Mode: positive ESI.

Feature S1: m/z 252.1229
234.1124 999 C13H16NO3+ loss of H2O
252.1241 953 C13H18NO4+ precursor
234.0764 154
206.1177 149 C12H16NO2+ loss of CH2O2
146.0598 121 C9H8NO+
234.1499 99
185.0447 95
206.0812 95 C11H12NO3+ loss of C2H6O
85.0290 85 C4H5O2+
139.0388 81 C7H7O3+
ID: Ion C13H18NO4+, likely [M+H]+ of C13H17NO4; structure open. Eluted at 1.7 min.

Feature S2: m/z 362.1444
327.1074 999 C15H19O8+ loss of H2O + NH3
281.1022 933 C14H17O6+ loss of CH7NO3
309.0969 894 C15H17O7+ loss of 2 H2O + NH3
156.0655 586 C7H10NO3+
299.1118 546
263.0917 537 C14H15O5+ loss of CH9NO4
216.0859 444
235.0965 426 C13H15O4+
267.0869 393 C13H15O6+ loss of C2H9NO3
174.0767 382 C7H12NO4+
ID: Ion formula C15H24NO9+; adduct and structure open. Eluted at 2.7 min.

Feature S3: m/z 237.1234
237.1237 999 C12H17N2O3+ precursor
219.1133 214 C12H15N2O2+ loss of H2O
219.0799 69
193.0972 59 C10H13N2O2+ loss of C2H4O
220.0967 52 C12H14NO3+ loss of NH3
191.1206 49
192.1013 40
177.1035 39 C10H13N2O+ loss of C2H4O2
205.0974 36 C11H13N2O2+ loss of CH4O
178.0861 29 C10H12NO2+ loss of C2H5NO
ID: Ion formula C12H17N2O3+; adduct and structure open. Eluted at 2.2 min.

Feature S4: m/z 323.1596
120.0811 999 C8H10N+
180.1020 580 C10H14NO2+
323.1580 195 C16H23N2O5+ precursor
84.0450 186 C4H6NO+
306.1335 127 C16H20NO5+ loss of NH3
305.1426 113
291.1331 104
121.0651 88 C8H9O+
259.1331 86
246.1131 73 C14H16NO3+ loss of C2H7NO2
ID: Ion C16H23N2O5+, likely [M+H]+ of C16H22N2O5; structure open. Class: Carboxylic acids and derivatives. Eluted at 4.6 min.
Candidates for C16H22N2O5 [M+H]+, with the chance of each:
- COC(=O)C(N)CCC(=O)NC(Cc1ccccc1)C(=O)OC (in silico), p=0.19
- not listed, p=0.81

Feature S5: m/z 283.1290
283.1311 999 C13H19N2O5+ precursor
265.1188 276 C13H17N2O4+ loss of H2O
266.1032 156 C13H16NO5+ loss of NH3
265.0813 96
247.1086 89 C13H15N2O3+ loss of 2 H2O
220.0974 68 C12H14NO3+ loss of CH5NO2
177.0912 66 C11H13O2+
191.1065 60 C12H15O2+ loss of CH4N2O3
191.0698 58
163.0754 57 C10H11O2+
ID: Ion formula C13H19N2O5+; adduct and structure open. Eluted at 1.3 min.

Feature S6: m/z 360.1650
325.1284 999 C16H21O7+ loss of H2O + NH3
279.1230 687 C15H19O5+ loss of CH7NO3
307.1177 676 C16H19O6+ loss of 2 H2O + NH3
297.1333 530 C15H21O6+ loss of CH5NO2
265.1075 476 C14H17O5+ loss of C2H9NO3
261.1126 355 C15H17O4+ loss of CH9NO4
247.0967 350 C14H15O4+
343.1370 348
293.1014 338
219.1015 311 C13H15O3+
ID: Ion C16H26NO8+, likely [M+NH4]+ of C16H22O8; structure open. Eluted at 4.7 min.

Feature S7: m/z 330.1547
295.1180 999 C15H19O6+ loss of H2O + NH3
313.1283 643 C15H21O7+ loss of NH3
277.1076 638 C15H17O5+ loss of 2 H2O + NH3
249.1122 630 C14H17O4+ loss of CH7NO3
267.1231 501 C14H19O5+ loss of CH5NO2
231.1017 370 C14H15O3+ loss of CH9NO4
295.0815 258
203.1067 252 C13H15O2+
189.0914 237 C12H13O2+
235.0963 236
ID: Ion C15H24NO7+, likely [M+NH4]+ of C15H20O7; structure open. Eluted at 4.0 min.

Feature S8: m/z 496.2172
461.1831 999 C24H29O9+ loss of H2O + NH3
443.1652 725
415.1780 562 C23H27O7+ loss of CH7NO3
479.1989 479
383.1506 424 C22H23O6+
401.1614 364 C22H25O7+ loss of C2H9NO3
447.1718 348
397.1639 334
433.1943 333 C19H31NO10+•
355.1557 312 C21H23O5+
ID: Ion formula C24H34NO10+; adduct and structure open. Eluted at 5.7 min.

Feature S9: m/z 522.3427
522.3430 999 C29H48NO7+ precursor
110.0968 556 C7H12N+
504.3321 173 C29H46NO6+ loss of H2O
434.3268 149 C26H44NO4+ loss of C3H4O3
416.3159 84 C26H42NO3+
486.3221 45 C29H44NO5+ loss of 2 H2O
93.0704 43 C7H9+
109.0651 25 C7H9O+
81.0706 25 C6H9+
91.0547 21
ID: Ion formula C29H48NO7+; adduct and structure open. Eluted at 7.0 min.

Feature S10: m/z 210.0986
210.0981 999 C8H12N5O2+ precursor
195.0753 200 C7H9N5O2+•
85.0290 96 C4H5O2+
99.0446 60 C5H7O2+
101.0603 45 C5H9O2+
126.0664 42 C5H8N3O+ loss of C3H4N2O
192.1005 41
87.0446 39 C4H7O2+
83.0498 31 C5H7O+
192.0638 29
ID: Ion C8H12N5O2+, likely [M+H]+ of C8H11N5O2; structure open. Eluted at 1.8 min.

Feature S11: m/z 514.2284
182.1541 999 C11H20NO+
479.1905 407
465.1795 308
419.1730 293 C22H27O8+ loss of C2H9NO3
447.1656 290 C23H27O9+ loss of CH9NO2
401.1586 289
461.1703 288
109.0653 268 C7H9O+
95.0496 234 C6H7O+
387.1441 230 C21H23O7+
ID: Ion formula C24H36NO11+; adduct and structure open. Eluted at 6.4 min.

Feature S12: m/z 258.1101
104.1075 999 C5H14NO+
125.0002 100 C2H6O4P+
86.0971 96 C5H12N+
258.1136 94 C8H21NO6P+ precursor
184.0736 81 C5H15NO4P+ loss of C3H6O2
217.0683 52
84.0813 51 C5H10N+
240.1564 50
198.1116 45
240.1237 45
ID: Ion formula C8H21NO6P+; adduct and structure open. Eluted at 0.6 min.

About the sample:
Source given for the study: environmental samples
Mass spectrometer: Q Exactive
Preparation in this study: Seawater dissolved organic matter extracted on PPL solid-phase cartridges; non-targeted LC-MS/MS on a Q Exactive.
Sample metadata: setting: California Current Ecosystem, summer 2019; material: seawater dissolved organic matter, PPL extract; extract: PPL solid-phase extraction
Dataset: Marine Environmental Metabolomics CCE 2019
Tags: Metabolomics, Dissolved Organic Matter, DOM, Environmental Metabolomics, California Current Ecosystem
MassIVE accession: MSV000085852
